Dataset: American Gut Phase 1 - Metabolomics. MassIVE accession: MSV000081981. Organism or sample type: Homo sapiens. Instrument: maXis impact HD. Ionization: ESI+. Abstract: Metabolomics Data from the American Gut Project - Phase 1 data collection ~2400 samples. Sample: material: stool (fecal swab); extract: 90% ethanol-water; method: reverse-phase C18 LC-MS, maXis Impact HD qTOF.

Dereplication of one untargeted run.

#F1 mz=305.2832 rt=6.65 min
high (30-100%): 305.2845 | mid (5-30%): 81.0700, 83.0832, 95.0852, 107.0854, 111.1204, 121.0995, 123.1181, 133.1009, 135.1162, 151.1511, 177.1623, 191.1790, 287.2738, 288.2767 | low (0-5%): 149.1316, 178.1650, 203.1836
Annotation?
Ion formula C21H37O+; adduct and structure open. Estimated probability 0.99.
Ranked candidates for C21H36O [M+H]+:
henicosa-6,9,12-trien-2-one, CCCCCCCCC=CCC=CCC=CCCCC(C)=O: 11%
something else: 89%
Annotated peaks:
305.2845 precursor
287.2738 C21H35+ (loss of H2O)
191.1790 C14H23+
149.1316 C11H17+
135.1162 C10H15+
133.1009 C10H13+
107.0854 C8H11+
95.0852 C7H11+
81.0700 C6H9+

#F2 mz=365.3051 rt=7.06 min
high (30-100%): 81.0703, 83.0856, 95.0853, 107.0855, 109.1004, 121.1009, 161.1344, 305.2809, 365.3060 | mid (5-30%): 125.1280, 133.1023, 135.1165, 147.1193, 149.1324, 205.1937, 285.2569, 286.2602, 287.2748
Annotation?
Ion formula C23H41O3+; adduct and structure open. Estimated probability 1.00.
Annotated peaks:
365.3060 precursor
285.2569 C21H33+ (loss of C2H8O3)
205.1937 C15H25+
149.1324 C11H17+
135.1165 C10H15+
121.1009 C9H13+
109.1004 C8H13+
107.0855 C8H11+
95.0853 C7H11+
83.0856 C6H11+
81.0703 C6H9+

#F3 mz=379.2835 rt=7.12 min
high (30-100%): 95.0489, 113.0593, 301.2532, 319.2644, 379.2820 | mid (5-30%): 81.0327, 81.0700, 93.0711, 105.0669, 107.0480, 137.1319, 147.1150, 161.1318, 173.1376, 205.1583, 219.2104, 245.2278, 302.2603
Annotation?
Ion formula C23H39O4+; adduct and structure open. Estimated probability 1.00.
Annotated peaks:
379.2820 precursor
319.2644 C21H35O2+ (loss of C2H4O2)
302.2603 C21H34O+•
301.2532 C21H33O+ (loss of C2H6O3)
219.2104 C16H27+
205.1583 C14H21O+
161.1318 C12H17+
137.1319 C10H17+
113.0593 C6H9O2+
107.0480 C7H7O+
95.0489 C6H7O+
81.0700 C6H9+
81.0327 C5H5O+

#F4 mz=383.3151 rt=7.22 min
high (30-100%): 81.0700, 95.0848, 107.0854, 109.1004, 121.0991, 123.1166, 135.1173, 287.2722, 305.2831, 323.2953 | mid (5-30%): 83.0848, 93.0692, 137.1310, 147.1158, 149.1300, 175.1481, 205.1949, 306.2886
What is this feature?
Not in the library, but it fragments like Avocadene 1-acetate (C=CCCCCCCCCCCCC(O)CC(O)COC(C)=O) offset by +54.0470 = +C4H6. 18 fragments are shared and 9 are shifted. Ion C23H43O4+, neutral C23H42O4. The scaffold is a hypothesis.
Annotated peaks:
323.2953 C21H39O2+ (loss of C2H4O2)
305.2831 C21H37O+ (loss of C2H6O3)
287.2722 C21H35+ (loss of C2H8O4)
205.1949 C15H25+
175.1481 C13H19+
147.1158 C11H15+
135.1173 C10H15+
123.1166 C9H15+
109.1004 C8H13+
107.0854 C8H11+
95.0848 C7H11+
93.0692 C7H9+
83.0848 C6H11+
81.0700 C6H9+

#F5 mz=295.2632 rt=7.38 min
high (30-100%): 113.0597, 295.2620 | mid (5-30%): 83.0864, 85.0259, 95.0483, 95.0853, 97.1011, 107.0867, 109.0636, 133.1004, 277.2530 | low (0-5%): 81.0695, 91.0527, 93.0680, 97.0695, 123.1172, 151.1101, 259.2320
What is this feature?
Ion formula C19H35O2+; adduct and structure open. Estimated probability 0.99.
Annotated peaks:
295.2620 precursor
277.2530 C19H33O+ (loss of H2O)
133.1004 C10H13+
123.1172 C9H15+
113.0597 C6H9O2+
109.0636 C7H9O+
97.1011 C7H13+
95.0853 C7H11+
95.0483 C6H7O+
81.0695 C6H9+

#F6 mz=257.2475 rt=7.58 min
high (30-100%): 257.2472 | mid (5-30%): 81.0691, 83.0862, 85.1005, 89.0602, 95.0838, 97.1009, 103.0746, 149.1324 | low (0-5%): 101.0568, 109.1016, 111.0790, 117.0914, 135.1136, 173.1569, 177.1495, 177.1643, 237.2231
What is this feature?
Ion formula C16H33O2+; adduct and structure open. Class: Fatty Acyls. Estimated probability 1.00.
Ranked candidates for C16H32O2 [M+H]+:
Methyl pentadecanoate, CCCCCCCCCCCCCCC(=O)OC: 20%
Palmitic acid, CCCCCCCCCCCCCCCC(=O)O: 3%
something else: 77%
Annotated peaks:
257.2472 precursor
177.1643 C13H21+ (loss of C3H12O2)
117.0914 C6H13O2+
109.1016 C8H13+
103.0746 C5H11O2+
97.1009 C7H13+
85.1005 C6H13+
83.0862 C6H11+
81.0691 C6H9+

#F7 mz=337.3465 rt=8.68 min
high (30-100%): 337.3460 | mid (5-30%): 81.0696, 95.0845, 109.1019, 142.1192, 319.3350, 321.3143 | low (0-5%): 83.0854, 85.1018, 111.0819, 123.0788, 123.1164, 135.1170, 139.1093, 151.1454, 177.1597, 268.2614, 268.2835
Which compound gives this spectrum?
Ion formula C23H45O+; adduct and structure open. Estimated probability 0.92.
Annotated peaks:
337.3460 precursor
321.3143 C22H41O+ (loss of CH4)
319.3350 C23H43+ (loss of H2O)
135.1170 C10H15+
123.1164 C9H15+
109.1019 C8H13+
95.0845 C7H11+
85.1018 C6H13+
83.0854 C6H11+
81.0696 C6H9+
